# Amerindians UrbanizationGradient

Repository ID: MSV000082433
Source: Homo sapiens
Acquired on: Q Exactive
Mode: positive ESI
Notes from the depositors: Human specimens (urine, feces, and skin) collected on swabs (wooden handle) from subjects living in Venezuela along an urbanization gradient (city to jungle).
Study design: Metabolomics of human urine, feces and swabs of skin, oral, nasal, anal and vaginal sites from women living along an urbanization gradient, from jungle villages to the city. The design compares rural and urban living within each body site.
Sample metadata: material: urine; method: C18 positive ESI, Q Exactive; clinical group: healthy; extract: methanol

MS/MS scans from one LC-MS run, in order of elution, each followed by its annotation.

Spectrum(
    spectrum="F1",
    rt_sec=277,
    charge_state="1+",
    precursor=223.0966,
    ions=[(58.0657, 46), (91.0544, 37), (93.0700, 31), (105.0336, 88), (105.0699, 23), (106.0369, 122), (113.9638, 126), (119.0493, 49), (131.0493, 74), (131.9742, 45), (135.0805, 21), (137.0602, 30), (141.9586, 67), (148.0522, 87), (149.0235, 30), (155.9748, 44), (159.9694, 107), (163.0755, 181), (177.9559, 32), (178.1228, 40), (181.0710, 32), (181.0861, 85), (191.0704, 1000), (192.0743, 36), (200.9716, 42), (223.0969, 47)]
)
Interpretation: Composition C12H15O4+; not identified further. Possibly formed in the source. Confidence 1.00.
Peak formulas, by exact mass: m/z 105.0336 C7H5O+; m/z 119.0493 C8H7O+; m/z 131.0493 C9H7O+ (loss of C3H8O3); m/z 163.0755 C10H11O2+ (loss of C2H4O2); m/z 181.0861 C10H13O3+ (loss of C2H2O); m/z 191.0704 C11H11O3+ (loss of CH4O); m/z 223.0969 C12H15O4+ (precursor)

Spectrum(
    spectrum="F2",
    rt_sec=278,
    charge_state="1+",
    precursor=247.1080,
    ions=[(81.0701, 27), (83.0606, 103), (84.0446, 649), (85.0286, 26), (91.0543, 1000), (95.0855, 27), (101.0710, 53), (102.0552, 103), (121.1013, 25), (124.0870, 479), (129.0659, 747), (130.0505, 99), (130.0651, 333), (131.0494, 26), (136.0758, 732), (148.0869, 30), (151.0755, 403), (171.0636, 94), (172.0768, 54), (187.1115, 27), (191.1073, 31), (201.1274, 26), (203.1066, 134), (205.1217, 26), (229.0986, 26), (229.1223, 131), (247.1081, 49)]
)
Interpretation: [M+H]+ of C13H14N2O3. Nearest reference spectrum Antineoplaston A10, O=C(Cc1ccccc1)NC1CCC(=O)NC1=O; the fit is partial, so an isomer is as likely. Compound class: Organic acids and derivatives > Carboxylic acids and derivatives.
Peak formulas, by exact mass: m/z 83.0606 C4H7N2+; m/z 84.0446 C4H6NO+; m/z 91.0543 C7H7+; m/z 101.0710 C4H9N2O+; m/z 129.0659 C5H9N2O2+; m/z 136.0758 C8H10NO+; m/z 247.1081 C13H15N2O3+ (precursor)

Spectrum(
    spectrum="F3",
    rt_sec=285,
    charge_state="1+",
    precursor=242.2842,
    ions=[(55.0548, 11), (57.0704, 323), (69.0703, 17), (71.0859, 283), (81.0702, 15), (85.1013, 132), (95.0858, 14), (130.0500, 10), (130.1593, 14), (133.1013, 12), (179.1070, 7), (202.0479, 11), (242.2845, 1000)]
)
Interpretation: Composition C16H36N+; not identified further. Likely class: Organonitrogen compounds. Confidence 1.00.
Peak formulas, by exact mass: m/z 57.0704 C4H9+; m/z 69.0703 C5H9+; m/z 71.0859 C5H11+; m/z 85.1013 C6H13+; m/z 130.1593 C8H20N+; m/z 242.2845 C16H36N+ (precursor)

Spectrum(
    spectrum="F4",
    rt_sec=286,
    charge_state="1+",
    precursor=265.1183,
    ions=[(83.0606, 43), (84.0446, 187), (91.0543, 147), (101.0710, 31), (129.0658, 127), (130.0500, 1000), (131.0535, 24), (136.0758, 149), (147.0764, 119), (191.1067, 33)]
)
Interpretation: [M+H]+ of Phenylacetylglutamine (C13H16N2O4); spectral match. NC(=O)CCC(NC(=O)Cc1ccccc1)C(=O)O. Class: Organic acids and derivatives > Carboxylic acids and derivatives.
Peak formulas, by exact mass: m/z 83.0606 C4H7N2+; m/z 84.0446 C4H6NO+; m/z 91.0543 C7H7+ benzyl/tropylium; m/z 101.0710 C4H9N2O+; m/z 129.0658 C5H9N2O2+; m/z 130.0500 C5H8NO3+ (*C(CCC(N)=O)C(=O)O); m/z 136.0758 C8H10NO+ (*NC(=O)Cc1ccccc1); m/z 147.0764 C5H11N2O3+ (*NC(CCC(N)=O)C(=O)O)

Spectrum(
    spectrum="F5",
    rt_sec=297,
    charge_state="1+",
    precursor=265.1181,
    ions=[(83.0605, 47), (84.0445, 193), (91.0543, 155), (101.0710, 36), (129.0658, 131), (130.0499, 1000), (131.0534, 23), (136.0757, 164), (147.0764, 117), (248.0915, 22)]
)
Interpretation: [M+H]+, C13H16N2O4, NC(=O)CCC(NC(=O)Cc1ccccc1)C(=O)O, Phenylacetylglutamine [level 2]. (Organic acids and derivatives / Carboxylic acids and derivatives).
Peak formulas, by exact mass: m/z 83.0605 C4H7N2+; m/z 84.0445 C4H6NO+; m/z 91.0543 C7H7+ benzyl/tropylium; m/z 101.0710 C4H9N2O+; m/z 129.0658 C5H9N2O2+; m/z 130.0499 C5H8NO3+ (*C(CCC(N)=O)C(=O)O); m/z 136.0757 C8H10NO+ (*NC(=O)Cc1ccccc1); m/z 147.0764 C5H11N2O3+ (*NC(CCC(N)=O)C(=O)O); m/z 248.0915 C13H14NO4+ (loss of NH3)
